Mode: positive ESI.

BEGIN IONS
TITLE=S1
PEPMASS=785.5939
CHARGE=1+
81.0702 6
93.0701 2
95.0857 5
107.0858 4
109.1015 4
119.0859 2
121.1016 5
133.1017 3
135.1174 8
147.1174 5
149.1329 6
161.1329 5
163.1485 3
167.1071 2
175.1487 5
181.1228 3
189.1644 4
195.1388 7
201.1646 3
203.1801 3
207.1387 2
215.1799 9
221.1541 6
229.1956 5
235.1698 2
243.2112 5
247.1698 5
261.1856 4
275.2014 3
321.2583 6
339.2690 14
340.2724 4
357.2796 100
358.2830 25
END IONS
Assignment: Composition C48H81O8+; not identified further. Class: Steroids and steroid derivatives. (p = 1.00). Retention 4.9 min.
Ranked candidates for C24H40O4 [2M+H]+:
- Deoxycholic acid, CC(CCC(=O)O)C1CCC2C3CCC4CC(O)CCC4(C)C3CC(O)C12C, p=0.30
- ChenoDeoxyCholic acid, CC(CCC(=O)O)C1CCC2C3C(O)CC4CC(O)CCC4(C)C3CCC12C, p=0.13
- Hyodeoxycholic acid, CC(CCC(=O)O)C1CCC2C3CC(O)C4CC(O)CCC4(C)C3CCC12C, p=0.05
- CC(CCC(=O)O)C1CCC2C3CCC4CC(O)CCC4(C)C3C(O)CC12C, p=0.04
- 1beta,3alpha-Dihydroxy-5beta-cholan-24-oic Acid, CC(CCC(=O)O)C1CCC2C3CCC4CC(O)CC(O)C4(C)C3CCC12C, p=0.03
- none of these, p=0.45
Peaks:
- 357.2796: C24H37O2+
- 339.2690: C24H35O+
- 321.2583: C24H33+
- 247.1698: C16H23O2+
- 243.2112: C18H27+
- 229.1956: C17H25+
- 221.1541: C14H21O2+
- 215.1799: C16H23+
- 195.1388: C12H19O2+
- 189.1644: C14H21+
- 175.1487: C13H19+
- 161.1329: C12H17+
- 149.1329: C11H17+
- 147.1174: C11H15+
- 135.1174: C10H15+
- 121.1016: C9H13+
- 107.0858: C8H11+
- 95.0857: C7H11+
- 81.0702: C6H9+

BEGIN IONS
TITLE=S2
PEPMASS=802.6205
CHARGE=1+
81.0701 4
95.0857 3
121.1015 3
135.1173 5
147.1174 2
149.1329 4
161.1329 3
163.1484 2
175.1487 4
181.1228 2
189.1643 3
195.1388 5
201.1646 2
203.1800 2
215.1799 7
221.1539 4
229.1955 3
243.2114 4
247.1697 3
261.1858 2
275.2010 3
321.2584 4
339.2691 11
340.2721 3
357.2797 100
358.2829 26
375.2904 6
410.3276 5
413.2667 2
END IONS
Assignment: Composition C48H84NO8+; not identified further. This ion alone may not settle the call. (p = 0.96). Retention 4.9 min.
Peaks:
- 410.3276: C24H44NO4+
- 375.2904: C24H39O3+
- 357.2797: C24H37O2+
- 339.2691: C24H35O+
- 321.2584: C24H33+
- 221.1539: C14H21O2+
- 215.1799: C16H23+
- 195.1388: C12H19O2+
- 175.1487: C13H19+
- 135.1173: C10H15+

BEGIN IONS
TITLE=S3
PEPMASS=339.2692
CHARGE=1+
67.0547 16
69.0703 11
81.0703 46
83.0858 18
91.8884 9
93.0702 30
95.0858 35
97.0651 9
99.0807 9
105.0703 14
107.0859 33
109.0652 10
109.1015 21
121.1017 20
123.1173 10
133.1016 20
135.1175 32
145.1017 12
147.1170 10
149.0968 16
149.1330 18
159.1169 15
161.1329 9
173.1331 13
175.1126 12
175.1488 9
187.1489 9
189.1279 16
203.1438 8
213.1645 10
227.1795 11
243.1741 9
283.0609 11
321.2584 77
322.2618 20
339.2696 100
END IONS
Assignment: Tentative composition C24H35O+. (p = 0.57). Retention 5.0 min.
Peaks:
- 339.2696: C24H35O+ precursor
- 321.2584: C24H33+
- 243.1741: C17H23O+
- 227.1795: C17H23+
- 213.1645: C16H21+
- 203.1438: C14H19O+
- 189.1279: C13H17O+
- 187.1489: C14H19+
- 175.1488: C13H19+
- 175.1126: C12H15O+
- 173.1331: C13H17+
- 161.1329: C12H17+
- 159.1169: C12H15+
- 149.1330: C11H17+
- 149.0968: C10H13O+
- 147.1170: C11H15+
- 145.1017: C11H13+
- 135.1175: C10H15+
- 133.1016: C10H13+
- 123.1173: C9H15+
- 121.1017: C9H13+
- 109.1015: C8H13+
- 109.0652: C7H9O+
- 107.0859: C8H11+
- 105.0703: C8H9+
- 99.0807: C6H11O+
- 97.0651: C6H9O+
- 95.0858: C7H11+
- 93.0702: C7H9+
- 83.0858: C6H11+
- 81.0703: C6H9+
- 69.0703: C5H9+
- 67.0547: C5H7+

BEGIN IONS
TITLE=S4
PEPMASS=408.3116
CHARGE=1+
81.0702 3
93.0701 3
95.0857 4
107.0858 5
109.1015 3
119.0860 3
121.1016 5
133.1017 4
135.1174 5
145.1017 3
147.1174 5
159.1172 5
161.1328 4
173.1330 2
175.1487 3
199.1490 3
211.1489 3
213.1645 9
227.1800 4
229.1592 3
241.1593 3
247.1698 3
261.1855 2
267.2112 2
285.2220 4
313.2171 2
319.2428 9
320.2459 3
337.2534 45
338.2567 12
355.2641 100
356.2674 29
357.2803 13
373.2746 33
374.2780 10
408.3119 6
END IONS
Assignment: Composition C24H42NO4+; not identified further. (p = 1.00). Retention 5.0 min.
Peaks:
- 408.3119: C24H42NO4+ precursor
- 373.2746: C24H37O3+
- 355.2641: C24H35O2+
- 337.2534: C24H33O+
- 319.2428: C24H31+
- 213.1645: C16H21+
- 161.1328: C12H17+
- 159.1172: C12H15+
- 147.1174: C11H15+
- 135.1174: C10H15+
- 121.1016: C9H13+
- 107.0858: C8H11+

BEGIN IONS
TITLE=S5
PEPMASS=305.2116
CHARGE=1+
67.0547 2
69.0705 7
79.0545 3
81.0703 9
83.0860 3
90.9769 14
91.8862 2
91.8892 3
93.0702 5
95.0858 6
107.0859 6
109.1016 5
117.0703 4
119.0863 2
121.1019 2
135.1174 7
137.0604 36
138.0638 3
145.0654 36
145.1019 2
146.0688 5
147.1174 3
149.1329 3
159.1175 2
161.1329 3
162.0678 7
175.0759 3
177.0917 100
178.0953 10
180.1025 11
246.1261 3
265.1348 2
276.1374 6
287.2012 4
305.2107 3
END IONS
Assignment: Composition C19H29O3+; not identified further. (p = 1.00). Retention 5.0 min.
Peaks:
- 305.2107: C19H29O3+ precursor
- 177.0917: C11H13O2+
- 145.0654: C10H9O+
- 137.0604: C8H9O2+
- 135.1174: C10H15+
- 117.0703: C9H9+
- 109.1016: C8H13+
- 107.0859: C8H11+
- 95.0858: C7H11+
- 93.0702: C7H9+
- 81.0703: C6H9+
- 69.0705: C5H9+

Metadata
Organism or sample type: Homo sapiens
Mass spectrometer: Q Exactive
Study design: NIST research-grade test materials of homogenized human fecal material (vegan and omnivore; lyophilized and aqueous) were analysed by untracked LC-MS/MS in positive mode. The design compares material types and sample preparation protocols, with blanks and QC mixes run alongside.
Run details: method: Q Exactive, C18 reverse phase, positive mode; treatment: vegan diet; extract: methanol-water (1:1); material: feces; material form: lyophilized
Data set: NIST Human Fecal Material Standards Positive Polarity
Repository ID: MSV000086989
